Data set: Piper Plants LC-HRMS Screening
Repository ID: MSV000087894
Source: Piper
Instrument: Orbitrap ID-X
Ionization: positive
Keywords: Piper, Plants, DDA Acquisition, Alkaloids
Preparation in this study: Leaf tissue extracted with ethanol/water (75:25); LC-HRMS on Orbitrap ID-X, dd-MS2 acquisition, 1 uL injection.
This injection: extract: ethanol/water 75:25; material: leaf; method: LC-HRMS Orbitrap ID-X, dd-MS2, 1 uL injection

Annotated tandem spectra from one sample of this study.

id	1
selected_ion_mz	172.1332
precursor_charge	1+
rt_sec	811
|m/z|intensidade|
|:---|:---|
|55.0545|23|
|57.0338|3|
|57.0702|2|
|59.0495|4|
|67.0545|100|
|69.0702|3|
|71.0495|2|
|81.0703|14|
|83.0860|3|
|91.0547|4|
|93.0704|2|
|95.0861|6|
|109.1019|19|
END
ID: The ion is C9H18NO2+.
Assigned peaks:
55.0545 C4H7+
59.0495 C3H7O+
67.0545 C5H7+
81.0703 C6H9+ (loss of C3H9NO2)
95.0861 C7H11+ (loss of C2H7NO2)
109.1019 C8H13+ (loss of CH5NO2)

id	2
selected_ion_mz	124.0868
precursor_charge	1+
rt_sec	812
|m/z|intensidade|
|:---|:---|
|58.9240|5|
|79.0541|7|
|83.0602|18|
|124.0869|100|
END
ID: The ion is C6H10N3+.
Assigned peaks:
83.0602 C4H7N2+ (loss of C2H3N)
124.0869 precursor

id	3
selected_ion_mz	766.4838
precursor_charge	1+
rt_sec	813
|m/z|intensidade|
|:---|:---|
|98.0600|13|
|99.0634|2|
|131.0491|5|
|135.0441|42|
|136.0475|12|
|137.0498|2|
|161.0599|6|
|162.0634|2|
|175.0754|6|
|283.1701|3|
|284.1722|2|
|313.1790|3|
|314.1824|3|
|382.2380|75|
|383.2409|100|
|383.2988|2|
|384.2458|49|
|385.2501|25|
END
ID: Unknown.

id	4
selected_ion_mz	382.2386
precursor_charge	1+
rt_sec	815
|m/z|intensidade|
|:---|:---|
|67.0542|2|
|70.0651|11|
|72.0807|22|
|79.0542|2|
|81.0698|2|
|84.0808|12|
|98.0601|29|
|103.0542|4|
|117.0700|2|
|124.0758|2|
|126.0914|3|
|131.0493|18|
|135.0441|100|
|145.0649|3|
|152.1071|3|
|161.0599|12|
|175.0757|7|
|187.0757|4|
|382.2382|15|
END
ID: The ion is C24H32NO3+. Likely class: Benzodioxoles.
Assigned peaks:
70.0651 C4H8N+
72.0807 C4H10N+
84.0808 C5H10N+
98.0601 C5H8NO+
131.0493 C9H7O+
135.0441 C8H7O2+
161.0599 C10H9O2+
175.0757 C11H11O2+
382.2382 precursor

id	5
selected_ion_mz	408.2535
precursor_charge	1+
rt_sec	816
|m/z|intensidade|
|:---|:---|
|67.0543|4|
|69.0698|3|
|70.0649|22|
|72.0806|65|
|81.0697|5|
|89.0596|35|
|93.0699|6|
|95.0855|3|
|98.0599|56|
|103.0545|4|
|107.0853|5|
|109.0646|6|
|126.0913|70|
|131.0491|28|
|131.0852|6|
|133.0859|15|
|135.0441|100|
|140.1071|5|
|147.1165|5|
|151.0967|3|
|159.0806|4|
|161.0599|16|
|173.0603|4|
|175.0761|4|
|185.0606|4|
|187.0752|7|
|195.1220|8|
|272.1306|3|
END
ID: Ion C26H34NO3+, likely [M+H]+ of C26H33NO3; structure open.
Assigned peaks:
70.0649 C4H8N+
72.0806 C4H10N+
81.0697 C6H9+
93.0699 C7H9+
98.0599 C5H8NO+
107.0853 C8H11+
109.0646 C7H9O+
126.0913 C7H12NO+
131.0491 C9H7O+
131.0852 C10H11+
135.0441 C8H7O2+
140.1071 C8H14NO+
147.1165 C11H15+
161.0599 C10H9O2+
175.0761 C11H11O2+
187.0752 C12H11O2+

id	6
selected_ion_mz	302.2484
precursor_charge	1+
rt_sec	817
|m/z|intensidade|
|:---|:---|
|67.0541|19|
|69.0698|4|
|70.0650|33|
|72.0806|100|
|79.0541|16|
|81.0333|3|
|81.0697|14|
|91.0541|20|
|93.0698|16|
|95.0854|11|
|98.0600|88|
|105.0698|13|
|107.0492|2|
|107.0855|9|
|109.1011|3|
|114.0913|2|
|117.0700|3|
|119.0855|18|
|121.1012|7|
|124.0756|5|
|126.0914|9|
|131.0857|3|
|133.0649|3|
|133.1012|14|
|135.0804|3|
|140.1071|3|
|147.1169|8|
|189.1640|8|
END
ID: The ion is C20H32NO+.
Assigned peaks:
67.0541 C5H7+
70.0650 C4H8N+
72.0806 C4H10N+
79.0541 C6H7+
81.0697 C6H9+
91.0541 C7H7+
93.0698 C7H9+
95.0854 C7H11+
98.0600 C5H8NO+
105.0698 C8H9+
107.0855 C8H11+
119.0855 C9H11+
121.1012 C9H13+
124.0756 C7H10NO+
126.0914 C7H12NO+
133.1012 C10H13+
147.1169 C11H15+
189.1640 C14H21+

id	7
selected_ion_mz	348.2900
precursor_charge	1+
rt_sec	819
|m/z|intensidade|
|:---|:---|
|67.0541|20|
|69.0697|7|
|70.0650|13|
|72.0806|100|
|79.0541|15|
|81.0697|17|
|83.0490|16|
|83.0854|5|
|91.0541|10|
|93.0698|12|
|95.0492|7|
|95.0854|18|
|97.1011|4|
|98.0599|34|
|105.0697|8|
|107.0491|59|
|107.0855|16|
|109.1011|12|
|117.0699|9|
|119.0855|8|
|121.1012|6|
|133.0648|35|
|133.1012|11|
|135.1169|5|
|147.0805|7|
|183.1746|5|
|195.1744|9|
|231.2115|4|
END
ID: The ion is C22H38NO2+.
Assigned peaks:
67.0541 C5H7+
69.0697 C5H9+
70.0650 C4H8N+
72.0806 C4H10N+
79.0541 C6H7+
81.0697 C6H9+
83.0490 C5H7O+
83.0854 C6H11+
91.0541 C7H7+
93.0698 C7H9+
95.0492 C6H7O+
95.0854 C7H11+
98.0599 C5H8NO+
105.0697 C8H9+
107.0491 C7H7O+
107.0855 C8H11+
109.1011 C8H13+
117.0699 C9H9+
119.0855 C9H11+
121.1012 C9H13+
133.0648 C9H9O+
133.1012 C10H13+
135.1169 C10H15+
147.0805 C10H11O+
183.1746 C12H23O+
195.1744 C13H23O+

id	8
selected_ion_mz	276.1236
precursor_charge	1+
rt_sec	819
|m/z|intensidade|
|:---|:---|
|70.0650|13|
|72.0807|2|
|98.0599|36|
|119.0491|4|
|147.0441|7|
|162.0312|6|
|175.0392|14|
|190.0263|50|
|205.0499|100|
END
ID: The ion is C15H18NO4+.
Assigned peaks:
70.0650 C4H8N+
98.0599 C5H8NO+
147.0441 C9H7O2+
175.0392 C10H7O3+
190.0263 C10H6O4+•
205.0499 C11H9O4+ (loss of C4H9N)

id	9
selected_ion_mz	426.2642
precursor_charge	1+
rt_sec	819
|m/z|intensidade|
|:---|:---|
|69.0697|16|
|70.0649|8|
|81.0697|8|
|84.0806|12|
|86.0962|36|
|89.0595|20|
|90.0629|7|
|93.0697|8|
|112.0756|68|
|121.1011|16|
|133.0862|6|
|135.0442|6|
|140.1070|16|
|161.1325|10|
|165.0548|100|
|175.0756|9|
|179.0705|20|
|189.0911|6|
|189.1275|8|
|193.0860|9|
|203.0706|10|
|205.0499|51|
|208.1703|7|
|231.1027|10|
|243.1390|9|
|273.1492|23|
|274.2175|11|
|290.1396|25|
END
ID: Ion C26H36NO4+, likely [M+H]+ of C26H35NO4; structure open.
Assigned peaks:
69.0697 C5H9+
70.0649 C4H8N+
81.0697 C6H9+
84.0806 C5H10N+
86.0962 C5H12N+
93.0697 C7H9+
112.0756 C6H10NO+
121.1011 C9H13+
135.0442 C8H7O2+
140.1070 C8H14NO+
161.1325 C12H17+
165.0548 C9H9O3+
175.0756 C11H11O2+
179.0705 C10H11O3+
189.0911 C12H13O2+
189.1275 C13H17O+
193.0860 C11H13O3+
203.0706 C12H11O3+
205.0499 C11H9O4+
208.1703 C13H22NO+
273.1492 C17H21O3+
274.2175 C18H28NO+
290.1396 C16H20NO4+

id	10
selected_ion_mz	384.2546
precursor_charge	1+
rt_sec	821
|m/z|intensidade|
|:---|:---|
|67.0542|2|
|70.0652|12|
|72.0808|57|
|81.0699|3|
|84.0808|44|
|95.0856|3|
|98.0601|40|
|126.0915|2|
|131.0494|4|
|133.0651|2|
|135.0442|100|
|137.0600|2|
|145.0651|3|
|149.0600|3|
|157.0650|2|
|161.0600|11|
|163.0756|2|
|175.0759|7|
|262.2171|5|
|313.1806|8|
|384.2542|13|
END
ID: Ion C24H34NO3+, likely [M+H]+ of C24H33NO3; structure open. Likely class: Benzodioxoles.
Assigned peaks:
70.0652 C4H8N+
72.0808 C4H10N+
84.0808 C5H10N+
98.0601 C5H8NO+
131.0494 C9H7O+
135.0442 C8H7O2+
161.0600 C10H9O2+
175.0759 C11H11O2+
262.2171 C17H28NO+
313.1806 C20H25O3+ (loss of C4H9N)
384.2542 precursor
Structure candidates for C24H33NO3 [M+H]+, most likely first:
16% O=C(C=CCCCCCCCCC=Cc1ccc2c(c1)OCO2)N1CCCC1 (in silico)
84% none of these

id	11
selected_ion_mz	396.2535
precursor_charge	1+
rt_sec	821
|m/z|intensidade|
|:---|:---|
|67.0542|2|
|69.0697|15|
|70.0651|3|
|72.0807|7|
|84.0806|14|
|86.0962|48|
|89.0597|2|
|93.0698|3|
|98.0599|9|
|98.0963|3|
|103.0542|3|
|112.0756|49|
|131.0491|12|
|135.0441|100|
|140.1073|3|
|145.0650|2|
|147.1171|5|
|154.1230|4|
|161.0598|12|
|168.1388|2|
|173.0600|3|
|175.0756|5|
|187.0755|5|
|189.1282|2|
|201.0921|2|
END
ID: C25H33NO3, [M+H]+: Piperchabamide c or an isomer (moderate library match). O=C(C=CC=CCCCCCCC=Cc1ccc2c(c1)OCO2)N1CCCCC1 Chain isomers are possible.
Assigned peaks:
67.0542 C5H7+
69.0697 C5H9+
70.0651 C4H8N+
84.0806 C5H10N+
86.0962 C5H12N+
93.0698 C7H9+
98.0963 C6H12N+
103.0542 C8H7+
112.0756 C6H10NO+
131.0491 C9H7O+
135.0441 C8H7O2+
140.1073 C8H14NO+
145.0650 C10H9O+
161.0598 C10H9O2+
173.0600 C11H9O2+
175.0756 C11H11O2+
187.0755 C12H11O2+

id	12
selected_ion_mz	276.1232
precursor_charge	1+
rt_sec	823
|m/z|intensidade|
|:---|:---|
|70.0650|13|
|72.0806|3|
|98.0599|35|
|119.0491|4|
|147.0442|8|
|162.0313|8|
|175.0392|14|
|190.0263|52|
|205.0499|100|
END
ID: The ion is C15H18NO4+.
Assigned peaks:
70.0650 C4H8N+
98.0599 C5H8NO+
119.0491 C8H7O+
147.0442 C9H7O2+
175.0392 C10H7O3+
190.0263 C10H6O4+•
205.0499 C11H9O4+ (loss of C4H9N)

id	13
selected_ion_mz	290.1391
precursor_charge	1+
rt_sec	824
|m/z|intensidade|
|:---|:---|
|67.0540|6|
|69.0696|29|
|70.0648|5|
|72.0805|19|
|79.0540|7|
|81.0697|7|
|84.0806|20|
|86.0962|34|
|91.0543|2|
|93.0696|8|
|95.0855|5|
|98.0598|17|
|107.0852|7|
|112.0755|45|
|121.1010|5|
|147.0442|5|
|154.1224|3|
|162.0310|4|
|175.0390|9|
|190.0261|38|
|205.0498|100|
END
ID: The ion is C16H20NO4+.
Assigned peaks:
67.0540 C5H7+
69.0696 C5H9+
70.0648 C4H8N+
72.0805 C4H10N+
79.0540 C6H7+
81.0697 C6H9+
84.0806 C5H10N+
86.0962 C5H12N+
93.0696 C7H9+
95.0855 C7H11+
98.0598 C5H8NO+
107.0852 C8H11+
112.0755 C6H10NO+
121.1010 C9H13+
147.0442 C9H7O2+
175.0390 C10H7O3+
190.0261 C10H6O4+•
205.0498 C11H9O4+ (loss of C5H11N)

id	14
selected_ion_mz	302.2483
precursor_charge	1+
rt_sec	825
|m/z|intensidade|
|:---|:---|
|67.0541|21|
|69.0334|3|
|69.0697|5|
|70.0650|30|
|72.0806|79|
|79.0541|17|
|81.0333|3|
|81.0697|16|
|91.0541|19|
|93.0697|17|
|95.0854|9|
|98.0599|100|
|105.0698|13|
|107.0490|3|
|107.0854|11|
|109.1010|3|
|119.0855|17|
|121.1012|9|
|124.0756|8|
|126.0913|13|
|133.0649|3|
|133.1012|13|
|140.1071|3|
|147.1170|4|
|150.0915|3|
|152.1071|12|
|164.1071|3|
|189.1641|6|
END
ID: The ion is C20H32NO+. Likely class: Pyrrolidines.
Assigned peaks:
67.0541 C5H7+
69.0697 C5H9+
70.0650 C4H8N+
72.0806 C4H10N+
79.0541 C6H7+
81.0697 C6H9+
91.0541 C7H7+
93.0697 C7H9+
95.0854 C7H11+
98.0599 C5H8NO+
105.0698 C8H9+
107.0854 C8H11+
119.0855 C9H11+
121.1012 C9H13+
124.0756 C7H10NO+
126.0913 C7H12NO+
133.1012 C10H13+
147.1170 C11H15+
152.1071 C9H14NO+
189.1641 C14H21+

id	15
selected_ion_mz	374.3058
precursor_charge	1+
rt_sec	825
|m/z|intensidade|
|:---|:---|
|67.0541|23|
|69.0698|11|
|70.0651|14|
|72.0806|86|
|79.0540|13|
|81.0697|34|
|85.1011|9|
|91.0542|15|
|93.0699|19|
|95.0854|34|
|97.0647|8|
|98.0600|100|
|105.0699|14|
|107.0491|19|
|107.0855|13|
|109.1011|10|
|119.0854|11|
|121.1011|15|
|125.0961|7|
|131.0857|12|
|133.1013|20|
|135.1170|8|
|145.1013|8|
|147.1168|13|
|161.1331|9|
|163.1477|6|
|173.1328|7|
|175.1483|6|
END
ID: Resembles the [M+H-H2O]+ spectrum of FA 20:3;O2 amide of piperidine (m/z 388.3210); the precursor differs by -CH2. Ion formula C24H40NO2+. Treat the relationship as a lead only.
Assigned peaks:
67.0541 C5H7+
69.0698 C5H9+
70.0651 C4H8N+
72.0806 C4H10N+
79.0540 C6H7+
81.0697 C6H9+
91.0542 C7H7+
93.0699 C7H9+
95.0854 C7H11+
97.0647 C6H9O+
98.0600 C5H8NO+
105.0699 C8H9+
107.0491 C7H7O+
107.0855 C8H11+
109.1011 C8H13+
119.0854 C9H11+
121.1011 C9H13+
125.0961 C8H13O+
131.0857 C10H11+
133.1013 C10H13+
135.1170 C10H15+
145.1013 C11H13+
147.1168 C11H15+
161.1331 C12H17+
163.1477 C12H19+
173.1328 C13H17+
175.1483 C13H19+

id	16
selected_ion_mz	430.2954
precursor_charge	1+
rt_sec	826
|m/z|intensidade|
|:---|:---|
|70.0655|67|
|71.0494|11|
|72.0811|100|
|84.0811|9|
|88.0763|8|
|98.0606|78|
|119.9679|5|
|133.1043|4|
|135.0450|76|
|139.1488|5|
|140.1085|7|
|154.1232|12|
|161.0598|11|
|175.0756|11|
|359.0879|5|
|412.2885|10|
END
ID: Ion C26H40NO4+, likely [M+H]+ of C26H39NO4; structure open. Likely class: Benzodioxoles.
Assigned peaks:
70.0655 C4H8N+
71.0494 C4H7O+
72.0811 C4H10N+
84.0811 C5H10N+
88.0763 C4H10NO+
98.0606 C5H8NO+
135.0450 C8H7O2+
139.1488 C10H19+
154.1232 C9H16NO+
161.0598 C10H9O2+
175.0756 C11H11O2+

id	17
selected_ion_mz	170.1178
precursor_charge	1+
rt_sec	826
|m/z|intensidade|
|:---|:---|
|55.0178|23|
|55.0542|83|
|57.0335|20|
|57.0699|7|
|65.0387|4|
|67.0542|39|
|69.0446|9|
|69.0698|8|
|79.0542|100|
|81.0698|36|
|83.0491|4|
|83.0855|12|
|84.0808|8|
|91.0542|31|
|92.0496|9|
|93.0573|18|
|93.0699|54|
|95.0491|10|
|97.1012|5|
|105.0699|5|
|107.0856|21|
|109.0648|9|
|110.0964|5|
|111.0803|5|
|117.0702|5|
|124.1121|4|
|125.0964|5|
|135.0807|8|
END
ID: The ion is C9H16NO2+.
Assigned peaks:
55.0178 C3H3O+
55.0542 C4H7+
57.0335 C3H5O+
57.0699 C4H9+
67.0542 C5H7+
69.0698 C5H9+
79.0542 C6H7+ (loss of C3H9NO2)
81.0698 C6H9+ (loss of C3H7NO2)
83.0491 C5H7O+ (loss of C4H9NO)
83.0855 C6H11+ (loss of C3H5NO2)
84.0808 C5H10N+ (loss of C4H6O2)
91.0542 C7H7+ (loss of C2H9NO2)
92.0496 C6H6N+ (loss of C3H10O2)
93.0573 C6H7N+•
93.0699 C7H9+ (loss of C2H7NO2)
95.0491 C6H7O+ (loss of C3H9NO)
97.1012 C7H13+ (loss of C2H3NO2)
105.0699 C8H9+ (loss of CH7NO2)
107.0856 C8H11+ (loss of CH5NO2)
109.0648 C7H9O+ (loss of C2H7NO)
110.0964 C7H12N+ (loss of C2H4O2)
111.0803 C7H11O+ (loss of C2H5NO)
117.0702 C9H9+ (loss of 2 H2O + NH3)
125.0964 C8H13O+ (loss of CH3NO)
135.0807 C9H11O+ (loss of H2O + NH3)

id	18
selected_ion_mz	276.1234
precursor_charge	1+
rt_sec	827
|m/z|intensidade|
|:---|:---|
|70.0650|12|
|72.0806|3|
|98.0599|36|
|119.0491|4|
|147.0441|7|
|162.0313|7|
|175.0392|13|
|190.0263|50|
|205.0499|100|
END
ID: The ion is C15H18NO4+.
Assigned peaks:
70.0650 C4H8N+
98.0599 C5H8NO+
119.0491 C8H7O+
147.0441 C9H7O2+
175.0392 C10H7O3+
190.0263 C10H6O4+•
205.0499 C11H9O4+ (loss of C4H9N)

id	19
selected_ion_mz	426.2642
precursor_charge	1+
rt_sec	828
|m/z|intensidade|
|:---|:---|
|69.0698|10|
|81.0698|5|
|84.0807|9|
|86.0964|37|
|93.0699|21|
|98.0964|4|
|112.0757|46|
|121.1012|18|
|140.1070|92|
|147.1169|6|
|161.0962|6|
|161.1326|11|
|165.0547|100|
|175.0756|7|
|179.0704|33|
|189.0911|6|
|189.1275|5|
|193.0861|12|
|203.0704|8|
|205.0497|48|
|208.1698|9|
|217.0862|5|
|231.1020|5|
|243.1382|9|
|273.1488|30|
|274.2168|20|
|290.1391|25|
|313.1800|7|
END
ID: Ion C26H36NO4+, likely [M+H]+ of C26H35NO4; structure open.
Assigned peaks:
69.0698 C5H9+
81.0698 C6H9+
84.0807 C5H10N+
86.0964 C5H12N+
93.0699 C7H9+
98.0964 C6H12N+
112.0757 C6H10NO+
121.1012 C9H13+
140.1070 C8H14NO+
147.1169 C11H15+
161.0962 C11H13O+
161.1326 C12H17+
165.0547 C9H9O3+
175.0756 C11H11O2+
179.0704 C10H11O3+
189.0911 C12H13O2+
189.1275 C13H17O+
193.0861 C11H13O3+
203.0704 C12H11O3+
205.0497 C11H9O4+
208.1698 C13H22NO+
217.0862 C13H13O3+
231.1020 C14H15O3+
243.1382 C16H19O2+
273.1488 C17H21O3+
274.2168 C18H28NO+
290.1391 C16H20NO4+
313.1800 C20H25O3+

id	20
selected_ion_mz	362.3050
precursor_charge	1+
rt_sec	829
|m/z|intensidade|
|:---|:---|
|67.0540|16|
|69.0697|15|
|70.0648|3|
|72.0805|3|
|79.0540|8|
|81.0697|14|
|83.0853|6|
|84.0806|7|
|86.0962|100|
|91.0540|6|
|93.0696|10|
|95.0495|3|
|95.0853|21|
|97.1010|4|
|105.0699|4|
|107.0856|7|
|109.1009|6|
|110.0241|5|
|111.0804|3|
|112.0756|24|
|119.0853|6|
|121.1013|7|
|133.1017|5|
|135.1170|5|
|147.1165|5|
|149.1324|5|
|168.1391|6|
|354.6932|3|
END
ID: The ion is C23H40NO2+.
Assigned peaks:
67.0540 C5H7+
69.0697 C5H9+
79.0540 C6H7+
81.0697 C6H9+
83.0853 C6H11+
84.0806 C5H10N+
86.0962 C5H12N+
91.0540 C7H7+
93.0696 C7H9+
95.0853 C7H11+
97.1010 C7H13+
107.0856 C8H11+
109.1009 C8H13+
110.0241 C5H4NO2+
112.0756 C6H10NO+
119.0853 C9H11+
121.1013 C9H13+
133.1017 C10H13+
135.1170 C10H15+
147.1165 C11H15+
149.1324 C11H17+
168.1391 C10H18NO+

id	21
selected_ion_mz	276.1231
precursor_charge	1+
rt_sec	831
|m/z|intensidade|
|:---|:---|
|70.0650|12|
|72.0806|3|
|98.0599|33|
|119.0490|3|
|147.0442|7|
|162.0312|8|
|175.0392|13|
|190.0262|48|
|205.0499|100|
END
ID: The ion is C15H18NO4+.
Assigned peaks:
70.0650 C4H8N+
98.0599 C5H8NO+
147.0442 C9H7O2+
175.0392 C10H7O3+
190.0262 C10H6O4+•
205.0499 C11H9O4+ (loss of C4H9N)

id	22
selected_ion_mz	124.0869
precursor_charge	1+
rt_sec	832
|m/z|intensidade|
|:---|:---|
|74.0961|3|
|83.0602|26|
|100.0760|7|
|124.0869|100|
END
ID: The ion is C6H10N3+.
Assigned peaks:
83.0602 C4H7N2+ (loss of C2H3N)
124.0869 precursor
